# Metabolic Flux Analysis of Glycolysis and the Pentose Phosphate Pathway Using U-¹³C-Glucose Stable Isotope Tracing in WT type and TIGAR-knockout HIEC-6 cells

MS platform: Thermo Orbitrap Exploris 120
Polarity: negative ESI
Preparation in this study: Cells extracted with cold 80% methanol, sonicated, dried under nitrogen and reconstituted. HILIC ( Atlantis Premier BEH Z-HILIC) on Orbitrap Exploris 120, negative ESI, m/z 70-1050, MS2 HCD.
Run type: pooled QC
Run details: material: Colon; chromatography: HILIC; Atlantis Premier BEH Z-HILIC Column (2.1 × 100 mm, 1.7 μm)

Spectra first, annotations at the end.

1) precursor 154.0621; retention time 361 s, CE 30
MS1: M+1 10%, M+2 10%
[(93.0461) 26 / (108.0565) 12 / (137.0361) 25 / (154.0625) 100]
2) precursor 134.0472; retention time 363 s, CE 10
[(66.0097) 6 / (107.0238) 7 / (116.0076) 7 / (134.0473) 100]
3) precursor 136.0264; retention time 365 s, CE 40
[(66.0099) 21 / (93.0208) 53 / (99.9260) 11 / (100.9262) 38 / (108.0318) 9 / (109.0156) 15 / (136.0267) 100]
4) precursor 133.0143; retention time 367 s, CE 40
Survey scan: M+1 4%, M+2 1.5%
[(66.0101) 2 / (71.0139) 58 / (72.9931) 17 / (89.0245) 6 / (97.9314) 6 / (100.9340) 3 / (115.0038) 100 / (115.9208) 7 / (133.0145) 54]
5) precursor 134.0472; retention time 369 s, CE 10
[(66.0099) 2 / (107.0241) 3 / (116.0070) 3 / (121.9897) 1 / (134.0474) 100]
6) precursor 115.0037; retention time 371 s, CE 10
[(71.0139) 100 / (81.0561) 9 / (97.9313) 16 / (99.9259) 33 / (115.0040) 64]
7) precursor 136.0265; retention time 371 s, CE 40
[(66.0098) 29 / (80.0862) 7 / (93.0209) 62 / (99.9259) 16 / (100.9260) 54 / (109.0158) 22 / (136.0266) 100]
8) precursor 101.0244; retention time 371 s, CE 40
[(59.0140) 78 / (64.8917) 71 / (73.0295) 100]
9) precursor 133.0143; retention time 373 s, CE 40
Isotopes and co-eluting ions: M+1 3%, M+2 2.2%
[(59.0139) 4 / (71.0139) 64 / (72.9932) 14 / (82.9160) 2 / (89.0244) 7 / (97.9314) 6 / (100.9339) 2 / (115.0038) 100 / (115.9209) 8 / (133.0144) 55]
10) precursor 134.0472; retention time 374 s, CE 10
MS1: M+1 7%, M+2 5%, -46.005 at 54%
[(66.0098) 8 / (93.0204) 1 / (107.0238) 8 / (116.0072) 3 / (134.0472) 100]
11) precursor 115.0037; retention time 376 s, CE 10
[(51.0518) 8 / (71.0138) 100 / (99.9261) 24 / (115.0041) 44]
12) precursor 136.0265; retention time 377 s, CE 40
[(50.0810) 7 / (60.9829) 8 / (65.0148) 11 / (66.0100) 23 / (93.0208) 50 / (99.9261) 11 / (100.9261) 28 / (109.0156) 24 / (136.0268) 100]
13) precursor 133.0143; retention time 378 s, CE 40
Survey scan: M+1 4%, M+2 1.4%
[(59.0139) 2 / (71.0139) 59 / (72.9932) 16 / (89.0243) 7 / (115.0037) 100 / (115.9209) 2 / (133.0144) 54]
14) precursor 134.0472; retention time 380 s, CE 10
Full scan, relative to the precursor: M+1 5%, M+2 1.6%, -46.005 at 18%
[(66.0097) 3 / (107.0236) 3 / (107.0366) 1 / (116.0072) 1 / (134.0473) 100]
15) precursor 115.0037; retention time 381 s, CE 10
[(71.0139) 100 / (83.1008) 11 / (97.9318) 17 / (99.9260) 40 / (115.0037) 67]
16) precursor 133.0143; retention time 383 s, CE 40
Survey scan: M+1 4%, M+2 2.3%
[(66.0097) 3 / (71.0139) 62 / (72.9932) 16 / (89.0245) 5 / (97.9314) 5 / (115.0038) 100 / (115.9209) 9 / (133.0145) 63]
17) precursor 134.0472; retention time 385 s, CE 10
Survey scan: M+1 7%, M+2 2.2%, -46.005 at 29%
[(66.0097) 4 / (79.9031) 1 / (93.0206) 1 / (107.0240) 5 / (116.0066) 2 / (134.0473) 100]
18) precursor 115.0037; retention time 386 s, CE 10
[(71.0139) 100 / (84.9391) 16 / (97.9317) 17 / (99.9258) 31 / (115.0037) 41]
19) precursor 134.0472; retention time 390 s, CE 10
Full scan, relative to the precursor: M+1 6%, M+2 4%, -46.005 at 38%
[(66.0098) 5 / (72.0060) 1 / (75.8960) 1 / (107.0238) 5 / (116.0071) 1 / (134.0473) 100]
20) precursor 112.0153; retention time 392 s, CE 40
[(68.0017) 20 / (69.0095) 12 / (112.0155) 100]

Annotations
1 (154.0621): Ion formula C6H8N3O2-; adduct and structure open.
Fragment ions: 93.0461 C5H5N2- (CH3NO2 lost); 108.0565 C5H6N3- (CH2O2 lost); 137.0361 C6H5N2O2- (NH3 lost); 154.0625 C6H8N3O2- precursor
2 (134.0472): Ion formula C5H4N5-; adduct and structure open.
3 (136.0264): C4H2N5O-; most likely C4H3N5O as [M-H]-. No structure assigned.
4 (133.0143): Ion formula C4H5O5-; adduct and structure open.
Fragment ions: 71.0139 C3H3O2- (CH2O3 lost); 72.9931 C2HO3- (C2H4O2 lost); 89.0245 C3H5O3- (CO2 lost); 115.0038 C4H3O4- (H2O lost); 133.0145 C4H5O5- precursor
5 (134.0472): Ion formula C5H4N5-; adduct and structure open.
6 (115.0037): C4H3O4-; most likely C4H4O4 as [M-H]-. No structure assigned.
Fragment ions: 71.0139 C3H3O2- (CO2 lost); 115.0040 C4H3O4- precursor
Structure candidates for C4H4O4 [M-H]-, most likely first: Fumaric acid, O=C(O)C=CC(=O)O 37%; 3-hydroxy-4-oxobut-2-enoic acid, O=CC(O)=CC(=O)O 7%; something else 56%
7 (136.0265): C4H2N5O-; most likely C4H3N5O as [M-H]-. No structure assigned.
8 (101.0244): Ion formula C4H5O3-; adduct and structure open.
Fragment ions: 59.0140 C2H3O2- (C2H2O lost); 73.0295 C3H5O2- (CO lost)
9 (133.0143): Ion formula C4H5O5-; adduct and structure open.
Fragment ions: 71.0139 C3H3O2- (CH2O3 lost); 72.9932 C2HO3- (C2H4O2 lost); 89.0244 C3H5O3- (CO2 lost); 115.0038 C4H3O4- (H2O lost); 133.0144 C4H5O5- precursor
10 (134.0472): Ion formula C5H4N5-; adduct and structure open.
11 (115.0037): C4H3O4-; most likely C4H4O4 as [M-H]-. No structure assigned.
Fragment ions: 71.0138 C3H3O2- (CO2 lost); 115.0041 C4H3O4- precursor
Structure candidates for C4H4O4 [M-H]-, most likely first: Fumaric acid, O=C(O)C=CC(=O)O 43%; 2-oxooxetane-3-carboxylic acid, O=C(O)C1COC1=O 9%; 3-hydroxy-4-oxobut-2-enoic acid, O=CC(O)=CC(=O)O 5%; something else 43%
12 (136.0265): C4H2N5O-; most likely C4H3N5O as [M-H]-. No structure assigned.
Fragment ions: 65.0148 C3HN2- (CHN3O lost); 136.0268 C4H2N5O- precursor
13 (133.0143): Ion formula C4H5O5-; adduct and structure open.
Fragment ions: 71.0139 C3H3O2- (CH2O3 lost); 72.9932 C2HO3- (C2H4O2 lost); 89.0243 C3H5O3- (CO2 lost); 115.0037 C4H3O4- (H2O lost); 133.0144 C4H5O5- precursor
14 (134.0472): Ion formula C5H4N5-; adduct and structure open.
Fragment ions: 107.0366 C4H3N4- (HCN lost); 134.0473 C5H4N5- precursor
15 (115.0037): C4H3O4-; most likely C4H4O4 as [M-H]-. No structure assigned.
Fragment ions: 71.0139 C3H3O2- (CO2 lost); 115.0037 C4H3O4- precursor
Structure candidates for C4H4O4 [M-H]-, most likely first: Fumaric acid, O=C(O)C=CC(=O)O 37%; 3-hydroxy-4-oxobut-2-enoic acid, O=CC(O)=CC(=O)O 7%; something else 56%
16 (133.0143): Ion formula C4H5O5-; adduct and structure open.
Fragment ions: 71.0139 C3H3O2- (CH2O3 lost); 72.9932 C2HO3- (C2H4O2 lost); 89.0245 C3H5O3- (CO2 lost); 115.0038 C4H3O4- (H2O lost); 133.0145 C4H5O5- precursor
17 (134.0472): Ion formula C5H4N5-; adduct and structure open.
18 (115.0037): C4H3O4-; most likely C4H4O4 as [M-H]-. No structure assigned.
Fragment ions: 71.0139 C3H3O2- (CO2 lost); 115.0037 C4H3O4- precursor
Structure candidates for C4H4O4 [M-H]-, most likely first: Fumaric acid, O=C(O)C=CC(=O)O 37%; 3-hydroxy-4-oxobut-2-enoic acid, O=CC(O)=CC(=O)O 7%; something else 56%
19 (134.0472): Ion formula C5H4N5-; adduct and structure open.
20 (112.0153): C3H2N3O2-; most likely C3H3N3O2 as [M-H]-. No structure assigned.
Fragment ions: 68.0017 C2N2O-•; 69.0095 C2HN2O- (HNCO lost); 112.0155 C3H2N3O2- precursor
